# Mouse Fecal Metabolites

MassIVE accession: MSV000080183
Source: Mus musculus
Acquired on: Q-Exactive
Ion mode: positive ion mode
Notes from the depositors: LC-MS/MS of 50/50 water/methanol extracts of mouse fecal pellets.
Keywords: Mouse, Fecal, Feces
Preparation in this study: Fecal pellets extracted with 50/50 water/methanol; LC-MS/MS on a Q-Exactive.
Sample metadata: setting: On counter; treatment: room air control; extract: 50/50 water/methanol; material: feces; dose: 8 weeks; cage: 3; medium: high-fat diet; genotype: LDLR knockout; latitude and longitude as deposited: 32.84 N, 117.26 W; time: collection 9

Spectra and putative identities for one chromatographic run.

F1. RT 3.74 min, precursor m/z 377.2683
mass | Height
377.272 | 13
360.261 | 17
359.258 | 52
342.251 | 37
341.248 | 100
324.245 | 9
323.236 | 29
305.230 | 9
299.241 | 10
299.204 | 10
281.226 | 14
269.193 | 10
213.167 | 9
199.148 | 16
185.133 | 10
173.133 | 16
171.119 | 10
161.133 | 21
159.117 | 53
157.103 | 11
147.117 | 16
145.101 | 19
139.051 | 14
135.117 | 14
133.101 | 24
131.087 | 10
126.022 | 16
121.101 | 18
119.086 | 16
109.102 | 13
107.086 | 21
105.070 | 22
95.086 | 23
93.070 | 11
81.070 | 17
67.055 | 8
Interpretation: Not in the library, but it fragments like Digitoxigenin (CC12CCC(O)CC1CCC1C2CCC2(C)C(C3=CC(=O)OC3)CCC12O) offset by +2.0157 = +H2. 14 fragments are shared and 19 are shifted. Ion C23H37O4+, neutral C23H36O4. Likely change: two more hydrogens (a reduced form). The link is tentative.
Peak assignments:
  81.070 = C6H9+
  93.070 = C7H9+
  95.086 = C7H11+
  105.070 = C8H9+
  107.086 = C8H11+
  109.102 = C8H13+
  119.086 = C9H11+
  121.101 = C9H13+
  133.101 = C10H13+
  135.117 = C10H15+
  145.101 = C11H13+
  147.117 = C11H15+
  159.117 = C12H15+
  161.133 = C12H17+
  173.133 = C13H17+
  185.133 = C14H17+
  199.148 = C15H19+
  281.226 = C21H29+ (C2H8O4 lost)
  323.236 = C23H31O+ (3 H2O lost)
  341.248 = C23H33O2+ (2 H2O lost)
  359.258 = C23H35O3+ (H2O lost)
  377.272 = C23H37O4+ (precursor)

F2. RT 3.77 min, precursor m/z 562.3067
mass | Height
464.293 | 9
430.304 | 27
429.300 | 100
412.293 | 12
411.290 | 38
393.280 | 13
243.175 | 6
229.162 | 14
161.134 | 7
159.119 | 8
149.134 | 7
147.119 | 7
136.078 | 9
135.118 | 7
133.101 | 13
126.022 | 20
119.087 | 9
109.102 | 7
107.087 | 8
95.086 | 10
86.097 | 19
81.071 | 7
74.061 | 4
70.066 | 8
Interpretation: Composition C27H48NO9S+; not identified further. Class: Steroids and steroid derivatives. (p = 0.92).
Peak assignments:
  81.071 = C6H9+
  95.086 = C7H11+
  107.087 = C8H11+
  109.102 = C8H13+
  133.101 = C10H13+
  229.162 = C13H25OS+
  243.175 = C17H23O+
  393.280 = C24H41O2S+
  429.300 = C24H45O4S+

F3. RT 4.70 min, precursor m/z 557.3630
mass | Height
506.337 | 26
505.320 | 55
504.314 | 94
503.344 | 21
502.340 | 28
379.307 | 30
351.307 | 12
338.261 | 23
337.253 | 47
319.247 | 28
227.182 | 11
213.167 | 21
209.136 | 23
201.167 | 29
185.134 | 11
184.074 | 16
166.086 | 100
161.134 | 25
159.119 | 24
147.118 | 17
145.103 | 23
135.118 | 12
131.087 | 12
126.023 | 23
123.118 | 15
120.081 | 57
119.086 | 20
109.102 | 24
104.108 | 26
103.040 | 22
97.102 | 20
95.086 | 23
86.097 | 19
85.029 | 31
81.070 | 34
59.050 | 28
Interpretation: Composition C29H53N2O6S+; not identified further. Another ion of the same compound would help confirm this. (p = 0.92).
Peak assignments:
  59.050 = C3H7O+
  81.070 = C6H9+
  85.029 = C4H5O2+
  86.097 = C5H12N+
  95.086 = C7H11+
  97.102 = C7H13+
  103.040 = C4H7O3+
  104.108 = C5H14NO+
  109.102 = C8H13+
  119.086 = C9H11+
  120.081 = C8H10N+
  123.118 = C9H15+
  126.023 = C2H8NO3S+
  131.087 = C10H11+
  147.118 = C11H15+
  166.086 = C9H12NO2+
  184.074 = C12H10NO+
  201.167 = C12H25S+
  209.136 = C13H21S+
  213.167 = C13H25S+
  227.182 = C14H27S+
  337.253 = C16H37N2O3S+
  379.307 = C20H43O6+
  503.344 = C27H51O6S+ (C2H2N2 lost)
  504.314 = C29H46NO4S+ (2 H2O + NH3 lost)
  505.320 = C29H47NO4S+•

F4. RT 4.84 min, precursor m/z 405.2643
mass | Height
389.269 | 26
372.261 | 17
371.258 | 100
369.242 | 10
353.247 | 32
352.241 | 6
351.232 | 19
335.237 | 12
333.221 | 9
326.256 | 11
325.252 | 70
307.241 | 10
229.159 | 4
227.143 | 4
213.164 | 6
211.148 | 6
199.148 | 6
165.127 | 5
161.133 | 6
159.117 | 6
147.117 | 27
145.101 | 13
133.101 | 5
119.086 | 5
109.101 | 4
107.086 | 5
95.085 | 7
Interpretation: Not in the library, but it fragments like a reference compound (CC(CCC(=O)OCC#CCO)C1CCC2C3C(O)CC4CC(O)CCC4(C)C3CC(=O)C12C) offset by -70.0419 = -C4H6O. (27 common, 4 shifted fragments) Likely C24H36O5, observed as [M+H]+. The scaffold is a hypothesis.
Peak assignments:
  95.085 = C7H11+
  107.086 = C8H11+
  109.101 = C8H13+
  119.086 = C9H11+
  133.101 = C10H13+
  145.101 = C11H13+
  147.117 = C11H15+
  159.117 = C12H15+
  161.133 = C12H17+
  199.148 = C15H19+
  211.148 = C16H19+
  213.164 = C16H21+
  227.143 = C16H19O+
  307.241 = C23H31+ (CH6O5 lost)
  325.252 = C23H33O+ (CH4O4 lost)
  351.232 = C24H31O2+ (3 H2O lost)
  369.242 = C24H33O3+ (2 H2O lost)

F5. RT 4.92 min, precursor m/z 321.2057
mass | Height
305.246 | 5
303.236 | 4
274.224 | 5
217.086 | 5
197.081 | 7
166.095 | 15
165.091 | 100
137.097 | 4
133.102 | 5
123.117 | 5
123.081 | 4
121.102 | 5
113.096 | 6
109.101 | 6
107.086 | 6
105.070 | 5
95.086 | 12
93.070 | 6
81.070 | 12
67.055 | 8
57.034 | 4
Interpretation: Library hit: 5'-Carboxy-alpha-chromanol; C19H28O4; [M+H]+; Cc1c(C)c2c(c(C)c1O)CCC(C)(CCCC(C)C(=O)O)O2.
Peak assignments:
  57.034 = C3H5O+
  67.055 = C5H7+
  81.070 = C6H9+
  93.070 = C7H9+
  95.086 = C7H11+
  105.070 = C8H9+
  107.086 = C8H11+
  109.101 = C8H13+
  113.096 = C7H13O+
  121.102 = C9H13+
  123.081 = C8H11O+
  123.117 = C9H15+
  133.102 = C10H13+
  137.097 = C9H13O+
  165.091 = C10H13O2+
  197.081 = C10H13O4+

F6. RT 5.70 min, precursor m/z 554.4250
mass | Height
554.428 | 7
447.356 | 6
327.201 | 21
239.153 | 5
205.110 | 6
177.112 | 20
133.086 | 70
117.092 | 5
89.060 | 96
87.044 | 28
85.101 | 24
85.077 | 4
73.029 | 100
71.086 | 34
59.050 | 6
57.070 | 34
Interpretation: Likely formula C28H56O9 ([M+NH4]+, ion C28H60NO9+). (p = 0.96).
Structure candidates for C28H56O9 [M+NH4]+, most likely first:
  0.25 CCCCCCCCCCCCCC(=O)OCCOCCOCCOCCOCCOCCOCCO
  0.75 not listed
Peak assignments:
  57.070 = C4H9+
  59.050 = C3H7O+
  71.086 = C5H11+
  73.029 = C3H5O2+
  85.101 = C6H13+
  87.044 = C4H7O2+
  89.060 = C4H9O2+
  117.092 = C6H13O2+
  133.086 = C6H13O3+
  177.112 = C8H17O4+
  327.201 = C14H31O8+
  554.428 = C28H60NO9+ (precursor)
